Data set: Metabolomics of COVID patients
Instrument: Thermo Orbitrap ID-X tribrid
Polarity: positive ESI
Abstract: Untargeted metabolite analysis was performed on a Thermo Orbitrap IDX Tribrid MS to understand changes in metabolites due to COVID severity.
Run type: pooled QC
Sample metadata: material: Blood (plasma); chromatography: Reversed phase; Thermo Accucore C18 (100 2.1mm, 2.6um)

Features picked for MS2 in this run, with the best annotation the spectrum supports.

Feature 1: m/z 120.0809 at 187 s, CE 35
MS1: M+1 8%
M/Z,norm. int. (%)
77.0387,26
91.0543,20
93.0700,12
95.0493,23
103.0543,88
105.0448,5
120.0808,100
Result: Composition C8H10N+; not identified further. Possibly formed in the source. Estimated probability 1.00.
Fragment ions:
m/z 77.0387 C6H5+ (loss of C2H5N)
m/z 91.0543 C7H7+ (loss of CH3N)
m/z 93.0700 C7H9+ (loss of HCN)
m/z 103.0543 C8H7+ (loss of NH3)
m/z 120.0808 C8H10N+ precursor

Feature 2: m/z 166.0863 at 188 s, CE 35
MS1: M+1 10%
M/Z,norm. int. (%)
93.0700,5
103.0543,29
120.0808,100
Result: Phenylalanine, C9H11NO2, [M+H]+, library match (level 2). SMILES NC(Cc1ccccc1)C(=O)O Regioisomers cannot be ruled out by MS2. Compound class: Organic acids and derivatives / Carboxylic acids and derivatives.
Fragment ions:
m/z 93.0700 C7H9+ (piece *Cc1ccccc1)
m/z 103.0543 C8H7+ (loss of CH5NO2)
m/z 120.0808 C8H10N+ phenylalanine immonium

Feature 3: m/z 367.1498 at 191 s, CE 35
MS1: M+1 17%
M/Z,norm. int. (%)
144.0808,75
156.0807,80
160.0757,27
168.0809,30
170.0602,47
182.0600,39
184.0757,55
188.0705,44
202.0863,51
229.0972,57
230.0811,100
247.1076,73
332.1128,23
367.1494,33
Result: Level 3: C17H22N2O7 | [M+H]+ | 1-beta-D-Glucopyranosyl-L-tryptophan or isomer | NC(Cc1cn(C2OC(CO)C(O)C(O)C2O)c2ccccc12)C(=O)O. Compound class: Nucleosides, nucleotides, and analogues > Nucleoside and nucleotide analogues.
Fragment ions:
m/z 144.0808 C10H10N+
m/z 156.0807 C11H10N+
m/z 160.0757 C10H10NO+
m/z 168.0809 C12H10N+
m/z 170.0602 C11H8NO+
m/z 182.0600 C12H8NO+
m/z 184.0757 C12H10NO+
m/z 188.0705 C11H10NO2+
m/z 202.0863 C12H12NO2+
m/z 229.0972 C13H13N2O2+
m/z 230.0811 C13H12NO3+
m/z 332.1128 C17H18NO6+ (loss of H2O + NH3)
m/z 367.1494 C17H23N2O7+ precursor

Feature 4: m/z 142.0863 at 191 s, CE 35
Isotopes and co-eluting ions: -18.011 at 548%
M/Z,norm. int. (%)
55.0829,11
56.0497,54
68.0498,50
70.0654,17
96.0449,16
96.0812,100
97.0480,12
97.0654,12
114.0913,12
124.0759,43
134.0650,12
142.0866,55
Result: Composition C7H12NO2+; not identified further. Estimated probability 0.99.
Fragment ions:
m/z 56.0497 C3H6N+ (loss of C4H6O2)
m/z 68.0498 C4H6N+ (loss of C3H6O2)
m/z 70.0654 C4H8N+ (loss of C3H4O2)
m/z 96.0449 C5H6NO+ (loss of C2H6O)
m/z 96.0812 C6H10N+ (loss of CH2O2)
m/z 97.0654 C6H9O+ (loss of CH3NO)
m/z 114.0913 C6H12NO+ (loss of CO)
m/z 124.0759 C7H10NO+ (loss of H2O)
m/z 142.0866 C7H12NO2+ precursor

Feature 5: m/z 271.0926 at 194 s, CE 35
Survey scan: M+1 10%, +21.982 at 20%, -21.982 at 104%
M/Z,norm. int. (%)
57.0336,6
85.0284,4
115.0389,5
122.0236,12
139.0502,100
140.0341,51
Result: Likely formula C11H14N2O6 ([M+H]+, ion C11H15N2O6+). Estimated probability 0.86.
Fragment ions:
m/z 57.0336 C3H5O+
m/z 85.0284 C4H5O2+
m/z 115.0389 C5H7O3+
m/z 122.0236 C6H4NO2+
m/z 139.0502 C6H7N2O2+
m/z 140.0341 C6H6NO3+
Possible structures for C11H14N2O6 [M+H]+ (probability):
1 Beta-ribofuranosylpyridin-4-one 3-carboxamide, NC(=O)c1cn(C2OC(CO)C(O)C2O)ccc1=O, p=0.14
NC(=O)c1cccn(C2OC(CO)C(O)C2O)c1=O, p=0.06
something else, p=0.80

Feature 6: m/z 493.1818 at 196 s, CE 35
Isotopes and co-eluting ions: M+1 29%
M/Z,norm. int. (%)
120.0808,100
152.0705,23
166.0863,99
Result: Formula only (level 4): ion C23H29N2O10+; adduct uncertain.
Fragment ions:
m/z 120.0808 C8H10N+
m/z 152.0705 C8H10NO2+
m/z 166.0863 C9H12NO2+

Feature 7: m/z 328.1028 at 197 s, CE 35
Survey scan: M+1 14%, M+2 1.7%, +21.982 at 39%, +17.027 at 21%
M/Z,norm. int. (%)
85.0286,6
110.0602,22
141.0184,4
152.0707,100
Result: Neutral formula C14H17NO8 ([M+H]+); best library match Acetaminophen glucuronide, SMILES O=C(C)Nc1ccc(OC2OC(C(=O)O)C(O)C(O)C2O)cc1. A positional isomer or stereoisomer could give the same spectrum. Compound class: Organic oxygen compounds / Organooxygen compounds.
Fragment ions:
m/z 85.0286 C4H5O2+
m/z 110.0602 C6H8NO+
m/z 141.0184 C6H5O4+
m/z 152.0707 C8H10NO2+

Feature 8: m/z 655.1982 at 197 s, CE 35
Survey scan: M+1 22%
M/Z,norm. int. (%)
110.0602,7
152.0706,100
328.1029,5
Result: Composition C28H35N2O16+; not identified further. Class: Organooxygen compounds. Estimated probability 0.99.
Fragment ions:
m/z 110.0602 C6H8NO+
m/z 152.0706 C8H10NO2+
m/z 328.1029 C14H18NO8+
Possible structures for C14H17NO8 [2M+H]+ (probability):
Acetaminophen glucuronide, CC(=O)Nc1ccc(OC2OC(C(=O)O)C(O)C(O)C2O)cc1, p=0.30
something else, p=0.70

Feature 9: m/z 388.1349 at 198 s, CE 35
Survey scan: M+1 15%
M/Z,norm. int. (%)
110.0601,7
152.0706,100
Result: Best ion formula, uncertain: C15H22N3O9+. Estimated probability 0.66.
Fragment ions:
m/z 110.0601 C6H8NO+
m/z 152.0706 C8H10NO2+

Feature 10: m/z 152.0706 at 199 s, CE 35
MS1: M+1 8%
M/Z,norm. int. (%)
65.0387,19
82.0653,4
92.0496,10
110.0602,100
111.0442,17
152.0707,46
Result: Composition C8H10NO2+; not identified further. Class: Phenols. Estimated probability 1.00.
Fragment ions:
m/z 65.0387 C5H5+ (loss of C3H5NO2)
m/z 82.0653 C5H8N+ (loss of C3H2O2)
m/z 92.0496 C6H6N+ (loss of C2H4O2)
m/z 110.0602 C6H8NO+ (loss of C2H2O)
m/z 111.0442 C6H7O2+ (loss of C2H3N)
m/z 152.0707 C8H10NO2+ precursor

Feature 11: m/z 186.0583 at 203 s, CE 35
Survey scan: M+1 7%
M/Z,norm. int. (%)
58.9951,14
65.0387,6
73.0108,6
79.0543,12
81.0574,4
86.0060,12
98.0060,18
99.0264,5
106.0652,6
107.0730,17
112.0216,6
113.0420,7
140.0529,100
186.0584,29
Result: Likely formula C8H11NO2S ([M+H]+, ion C8H12NO2S+). Estimated probability 0.95.
Fragment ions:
m/z 58.9951 C2H3S+
m/z 65.0387 C5H5+
m/z 73.0108 C3H5S+
m/z 79.0543 C6H7+
m/z 86.0060 C3H4NS+
m/z 98.0060 C4H4NS+ (loss of C4H8O2)
m/z 99.0264 C5H7S+ (loss of C3H5NO2)
m/z 106.0652 C7H8N+ (loss of CH4O2S)
m/z 107.0730 C7H9N+•
m/z 112.0216 C5H6NS+ (loss of C3H6O2)
m/z 113.0420 C6H9S+ (loss of C2H3NO2)
m/z 140.0529 C7H10NS+ (loss of CH2O2)
m/z 186.0584 C8H12NO2S+ precursor

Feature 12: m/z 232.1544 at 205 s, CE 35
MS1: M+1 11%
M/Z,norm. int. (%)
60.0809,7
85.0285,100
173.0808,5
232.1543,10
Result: CAR 4:0, C11H22NO4, [M]+ (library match). The spectrum gives chain length, not branching or attachment site. Belongs to acylcarnitine.
Fragment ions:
m/z 60.0809 C3H10N+
m/z 85.0285 C4H5O2+
m/z 173.0808 C8H13O4+ (loss of C3H9N)
m/z 232.1543 C11H22NO4+ precursor

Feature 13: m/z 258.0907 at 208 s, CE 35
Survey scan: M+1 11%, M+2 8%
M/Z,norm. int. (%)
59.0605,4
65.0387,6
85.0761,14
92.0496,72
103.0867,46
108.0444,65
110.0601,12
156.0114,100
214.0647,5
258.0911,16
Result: Likely formula C10H15N3O3S ([M+H]+, ion C10H16N3O3S+). Class: Benzene and substituted derivatives. Estimated probability 0.98.
Fragment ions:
m/z 59.0605 C2H7N2+
m/z 65.0387 C5H5+
m/z 85.0761 C4H9N2+
m/z 92.0496 C6H6N+
m/z 103.0867 C4H11N2O+
m/z 108.0444 C6H6NO+
m/z 110.0601 C6H8NO+
m/z 156.0114 C6H6NO2S+
m/z 214.0647 C8H12N3O2S+ (loss of C2H4O)
m/z 258.0911 C10H16N3O3S+ precursor

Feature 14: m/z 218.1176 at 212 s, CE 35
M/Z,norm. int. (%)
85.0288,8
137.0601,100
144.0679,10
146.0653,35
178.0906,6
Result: Composition C13H16NO2+; not identified further. Estimated probability 0.93.
Fragment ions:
m/z 85.0288 C4H5O2+
m/z 137.0601 C8H9O2+ (loss of C5H7N)

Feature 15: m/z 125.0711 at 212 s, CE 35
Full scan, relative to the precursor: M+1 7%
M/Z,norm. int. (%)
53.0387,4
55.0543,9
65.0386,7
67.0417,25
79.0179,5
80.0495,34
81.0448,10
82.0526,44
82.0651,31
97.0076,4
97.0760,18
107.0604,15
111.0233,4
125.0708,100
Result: Composition C6H9N2O+; not identified further. Estimated probability 0.97.
Fragment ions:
m/z 53.0387 C4H5+ (loss of C2H4N2O)
m/z 55.0543 C4H7+ (loss of C2H2N2O)
m/z 65.0386 C5H5+ (loss of CH4N2O)
m/z 79.0179 C5H3O+ (loss of CH6N2)
m/z 80.0495 C5H6N+ (loss of CH3NO)
m/z 81.0448 C4H5N2+ (loss of C2H4O)
m/z 82.0651 C5H8N+ (loss of HNCO)
m/z 97.0760 C5H9N2+ (loss of CO)
m/z 107.0604 C6H7N2+ (loss of H2O)
m/z 125.0708 C6H9N2O+ precursor

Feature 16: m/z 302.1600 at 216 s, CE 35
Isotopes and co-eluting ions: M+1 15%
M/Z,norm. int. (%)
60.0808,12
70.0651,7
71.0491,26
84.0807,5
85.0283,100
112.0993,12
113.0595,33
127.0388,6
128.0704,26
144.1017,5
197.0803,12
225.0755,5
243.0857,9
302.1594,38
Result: Level 3: CAR 7:2;O2 | C14H23NO6 | [M+H]+. The places of the oxygens and of any double bond are not determined.
Fragment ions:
m/z 60.0808 C3H10N+
m/z 70.0651 C4H8N+
m/z 71.0491 C4H7O+
m/z 84.0807 C5H10N+
m/z 85.0283 C4H5O2+
m/z 113.0595 C6H9O2+
m/z 127.0388 C6H7O3+
m/z 128.0704 C6H10NO2+
m/z 144.1017 C7H14NO2+
m/z 197.0803 C10H13O4+
m/z 225.0755 C11H13O5+ (loss of C3H11NO)
m/z 243.0857 C11H15O6+ (loss of C3H9N)
m/z 302.1594 C14H24NO6+ precursor

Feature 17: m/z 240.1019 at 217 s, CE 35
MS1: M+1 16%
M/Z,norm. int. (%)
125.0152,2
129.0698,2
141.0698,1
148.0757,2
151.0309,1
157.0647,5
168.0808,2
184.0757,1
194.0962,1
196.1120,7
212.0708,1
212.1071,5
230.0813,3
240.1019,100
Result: Composition C15H14NO2+; not identified further. Estimated probability 0.99.
Fragment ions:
m/z 129.0698 C10H9+
m/z 141.0698 C11H9+ (loss of C4H5NO2)
m/z 148.0757 C9H10NO+ (loss of C6H4O)
m/z 157.0647 C11H9O+ (loss of C4H5NO)
m/z 168.0808 C12H10N+ (loss of C3H4O2)
m/z 184.0757 C12H10NO+ (loss of C3H4O)
m/z 194.0962 C14H12N+ (loss of CH2O2)
m/z 196.1120 C14H14N+ (loss of CO2)
m/z 212.0708 C13H10NO2+ (loss of C2H4)
m/z 212.1071 C14H14NO+ (loss of CO)
m/z 240.1019 C15H14NO2+ precursor

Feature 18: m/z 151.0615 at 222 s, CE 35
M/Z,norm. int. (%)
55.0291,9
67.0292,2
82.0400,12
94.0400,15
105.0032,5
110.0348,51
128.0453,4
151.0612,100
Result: Composition C6H7N4O+; not identified further. Estimated probability 1.00.
Fragment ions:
m/z 55.0291 C2H3N2+ (loss of C4H4N2O)
m/z 67.0292 C3H3N2+ (loss of C3H4N2O)
m/z 82.0400 C3H4N3+ (loss of C3H3NO)
m/z 94.0400 C4H4N3+ (loss of C2H3NO)
m/z 110.0348 C4H4N3O+ (loss of C2H3N)
m/z 151.0612 C6H7N4O+ precursor

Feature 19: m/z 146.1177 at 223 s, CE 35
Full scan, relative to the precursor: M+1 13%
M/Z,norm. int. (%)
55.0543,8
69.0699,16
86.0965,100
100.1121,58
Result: Composition C7H16NO2+; not identified further. Class: Carboxylic acids and derivatives. Estimated probability 1.00.
Fragment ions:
m/z 55.0543 C4H7+ (loss of C3H9NO2)
m/z 69.0699 C5H9+ (loss of C2H7NO2)
m/z 86.0965 C5H12N+ (loss of C2H4O2)
m/z 100.1121 C6H14N+ (loss of CH2O2)

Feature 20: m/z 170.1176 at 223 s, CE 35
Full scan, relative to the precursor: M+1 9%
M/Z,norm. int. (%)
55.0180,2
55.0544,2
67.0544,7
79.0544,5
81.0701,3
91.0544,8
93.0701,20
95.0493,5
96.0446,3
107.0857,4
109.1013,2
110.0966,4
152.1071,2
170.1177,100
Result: Likely formula C9H15NO2 ([M+H]+, ion C9H16NO2+). Estimated probability 0.97.
Fragment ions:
m/z 55.0180 C3H3O+
m/z 55.0544 C4H7+
m/z 67.0544 C5H7+
m/z 79.0544 C6H7+ (loss of C3H9NO2)
m/z 81.0701 C6H9+ (loss of C3H7NO2)
m/z 91.0544 C7H7+ (loss of C2H9NO2)
m/z 93.0701 C7H9+ (loss of C2H7NO2)
m/z 95.0493 C6H7O+ (loss of C3H9NO)
m/z 96.0446 C5H6NO+ (loss of C4H10O)
m/z 107.0857 C8H11+ (loss of CH5NO2)
m/z 109.1013 C8H13+ (loss of CH3NO2)
m/z 110.0966 C7H12N+ (loss of C2H4O2)
m/z 152.1071 C9H14NO+ (loss of H2O)
m/z 170.1177 C9H16NO2+ precursor

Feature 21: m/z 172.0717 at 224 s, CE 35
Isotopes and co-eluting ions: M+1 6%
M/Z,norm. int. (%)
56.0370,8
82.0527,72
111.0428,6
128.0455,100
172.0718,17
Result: [M+H]+ of Metronidazole (C6H9N3O3); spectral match. Cc1ncc([N+](=O)[O-])n1CCO. Belongs to Organoheterocyclic compounds / Azoles.
Fragment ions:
m/z 128.0455 C4H6N3O2+ (loss of C2H4O)
m/z 172.0718 C6H10N3O3+ precursor

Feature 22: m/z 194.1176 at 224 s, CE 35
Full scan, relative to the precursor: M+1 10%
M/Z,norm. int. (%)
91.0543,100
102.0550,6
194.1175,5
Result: Composition C11H16NO2+; not identified further. Estimated probability 0.99.
Fragment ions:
m/z 91.0543 C7H7+
m/z 102.0550 C4H8NO2+ (loss of C7H8)
m/z 194.1175 C11H16NO2+ precursor

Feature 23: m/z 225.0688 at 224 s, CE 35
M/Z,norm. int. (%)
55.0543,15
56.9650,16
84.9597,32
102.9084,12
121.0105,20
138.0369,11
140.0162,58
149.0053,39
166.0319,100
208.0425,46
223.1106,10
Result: Ion C10H13N2O2S+; neutral C10H12N2O2S, RDBE 6; structure open.
Fragment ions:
m/z 55.0543 C4H7+
m/z 121.0105 C7H5S+
m/z 138.0369 C7H8NS+ (loss of C3H5NO2)
m/z 140.0162 C6H6NOS+ (loss of C4H7NO)
m/z 149.0053 C8H5OS+ (loss of C2H8N2O)
m/z 166.0319 C8H8NOS+ (loss of C2H5NO)
m/z 208.0425 C10H10NO2S+ (loss of NH3)

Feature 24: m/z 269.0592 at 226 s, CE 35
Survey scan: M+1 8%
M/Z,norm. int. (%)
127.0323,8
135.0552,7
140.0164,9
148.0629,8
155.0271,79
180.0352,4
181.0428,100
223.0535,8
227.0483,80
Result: Likely formula C11H12N2O4S ([M+H]+, ion C11H13N2O4S+). Estimated probability 0.87.
Fragment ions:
m/z 127.0323 C5H7N2S+
m/z 135.0552 C7H7N2O+
m/z 140.0164 C6H6NOS+
m/z 155.0271 C6H7N2OS+
m/z 181.0428 C8H9N2OS+ (loss of C3H4O3)
m/z 223.0535 C10H11N2O2S+ (loss of CH2O2)
m/z 227.0483 C9H11N2O3S+ (loss of C2H2O)

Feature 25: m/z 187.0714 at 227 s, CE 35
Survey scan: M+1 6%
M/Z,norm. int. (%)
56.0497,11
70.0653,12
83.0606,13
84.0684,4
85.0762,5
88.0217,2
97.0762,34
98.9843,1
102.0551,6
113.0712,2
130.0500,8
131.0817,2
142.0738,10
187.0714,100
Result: Composition C7H11N2O4+; not identified further. Class: Carboxylic acids and derivatives. Estimated probability 0.99.
Fragment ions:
m/z 56.0497 C3H6N+
m/z 70.0653 C4H8N+
m/z 83.0606 C4H7N2+
m/z 85.0762 C4H9N2+
m/z 97.0762 C5H9N2+ (loss of C2H2O4)
m/z 102.0551 C4H8NO2+ (loss of C3H3NO2)
m/z 113.0712 C5H9N2O+ (loss of C2H2O3)
m/z 130.0500 C5H8NO3+ (loss of C2H3NO)
m/z 131.0817 C5H11N2O2+ (loss of C2O2)
m/z 187.0714 C7H11N2O4+ precursor

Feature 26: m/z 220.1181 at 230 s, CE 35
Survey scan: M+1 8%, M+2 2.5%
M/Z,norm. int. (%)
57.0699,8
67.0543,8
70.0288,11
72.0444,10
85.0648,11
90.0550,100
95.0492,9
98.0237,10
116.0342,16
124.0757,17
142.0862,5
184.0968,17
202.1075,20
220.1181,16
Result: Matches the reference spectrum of pantothenic acid. Formula C9H17NO5, ion [M+H]+, structure CC(C)(CO)C(O)C(=O)NCCC(=O)O. Compound class: Organic oxygen compounds > Organooxygen compounds.
Fragment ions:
m/z 57.0699 C4H9+
m/z 67.0543 C5H7+
m/z 70.0288 C3H4NO+
m/z 72.0444 C3H6NO+
m/z 85.0648 C5H9O+
m/z 90.0550 C3H8NO2+
m/z 95.0492 C6H7O+
m/z 98.0237 C4H4NO2+
m/z 116.0342 C4H6NO3+ (piece *C(=O)NCCC(=O)O)
m/z 124.0757 C7H10NO+ (loss of C2H8O4)
m/z 142.0862 C7H12NO2+ (loss of C2H6O3)
m/z 184.0968 C9H14NO3+ (loss of 2 H2O)
m/z 202.1075 C9H16NO4+ (loss of H2O)
m/z 220.1181 C9H18NO5+ precursor

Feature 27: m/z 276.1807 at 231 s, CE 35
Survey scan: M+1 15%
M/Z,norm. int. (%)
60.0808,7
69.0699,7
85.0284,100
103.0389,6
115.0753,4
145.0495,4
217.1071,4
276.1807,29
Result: Level 3: CAR 6:0;O | C13H25NO5 | [M+H]+.
Fragment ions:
m/z 60.0808 C3H10N+
m/z 69.0699 C5H9+
m/z 85.0284 C4H5O2+
m/z 103.0389 C4H7O3+
m/z 115.0753 C6H11O2+
m/z 145.0495 C6H9O4+
m/z 217.1071 C10H17O5+ (loss of C3H9N)
m/z 276.1807 C13H26NO5+ precursor

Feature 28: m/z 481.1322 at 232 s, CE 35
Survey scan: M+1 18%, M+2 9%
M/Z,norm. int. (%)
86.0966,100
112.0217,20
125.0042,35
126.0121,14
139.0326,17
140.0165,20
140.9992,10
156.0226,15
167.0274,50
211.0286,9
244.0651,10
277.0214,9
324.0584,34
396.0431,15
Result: Composition C19H25N6O5S2+; not identified further. Class: Lactams. Estimated probability 1.00.
Fragment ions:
m/z 86.0966 C5H12N+
m/z 112.0217 C5H6NS+
m/z 125.0042 C4H3N3S+•
m/z 126.0121 C4H4N3S+
m/z 139.0326 C6H7N2S+
m/z 140.0165 C6H6NOS+
m/z 140.9992 C4H3N3OS+•
m/z 156.0226 C5H6N3OS+
m/z 167.0274 C7H7N2OS+
m/z 244.0651 C11H10N5S+
m/z 277.0214 C11H9N4OS2+
m/z 324.0584 C12H14N5O2S2+
m/z 396.0431 C14H14N5O5S2+ (loss of C5H11N)
Possible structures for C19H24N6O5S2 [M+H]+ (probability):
CON=C(C(=O)NC1C(=O)N2C(C(=O)[O-])C(C[N+]3(C)CCCC3)=CSC12)c1csc(N)n1, p=0.30
something else, p=0.70

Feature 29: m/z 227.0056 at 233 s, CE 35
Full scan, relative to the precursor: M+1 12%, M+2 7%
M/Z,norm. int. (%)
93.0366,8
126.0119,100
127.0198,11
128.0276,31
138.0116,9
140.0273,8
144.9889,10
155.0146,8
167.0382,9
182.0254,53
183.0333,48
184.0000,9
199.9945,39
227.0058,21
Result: Composition C7H7N4OS2+; not identified further. Estimated probability 0.91.
Fragment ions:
m/z 126.0119 C4H4N3S+
m/z 127.0198 C4H5N3S+•
m/z 128.0276 C4H6N3S+ (loss of C3HNOS)
m/z 138.0116 C5H4N3S+ (loss of C2H3NOS)
m/z 140.0273 C5H6N3S+ (loss of C2HNOS)
m/z 144.9889 C4H5N2S2+ (loss of C3H2N2O)
m/z 167.0382 C6H7N4S+ (loss of COS)
m/z 182.0254 C6H6N4OS+•
m/z 183.0333 C6H7N4OS+ (loss of CS)
m/z 184.0000 C6H6N3S2+ (loss of HNCO)
m/z 199.9945 C6H6N3OS2+ (loss of HCN)
m/z 227.0058 C7H7N4OS2+ precursor

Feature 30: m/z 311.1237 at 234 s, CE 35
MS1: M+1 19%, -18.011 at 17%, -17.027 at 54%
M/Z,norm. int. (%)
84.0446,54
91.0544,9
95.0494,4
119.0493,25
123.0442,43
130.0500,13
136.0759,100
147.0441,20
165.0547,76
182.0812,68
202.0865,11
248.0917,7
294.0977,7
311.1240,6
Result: Level 2: Glutamyltyrosine | C14H18N2O6 | [M+H]+ | NC(CCC(=O)NC(Cc1ccc(O)cc1)C(=O)O)C(=O)O No standard was run, so an isomer is possible. Belongs to Organic acids and derivatives / Carboxylic acids and derivatives.
Fragment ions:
m/z 84.0446 C4H6NO+
m/z 91.0544 C7H7+ benzyl/tropylium
m/z 95.0494 C6H7O+ (piece *c1ccc(O)cc1)
m/z 119.0493 C8H7O+
m/z 123.0442 C7H7O2+
m/z 130.0500 C5H8NO3+ (piece *C(=O)CCC(N)C(=O)O)
m/z 136.0759 C8H10NO+ tyrosine immonium
m/z 147.0441 C9H7O2+
m/z 165.0547 C9H9O3+ (piece *C(Cc1ccc(O)cc1)C(=O)O)
m/z 182.0812 C9H12NO3+ (piece *NC(Cc1ccc(O)cc1)C(=O)O)
m/z 202.0865 C12H12NO2+
m/z 248.0917 C13H14NO4+ (loss of CH5NO2)
m/z 294.0977 C14H16NO6+ (loss of NH3)
m/z 311.1240 C14H19N2O6+ precursor
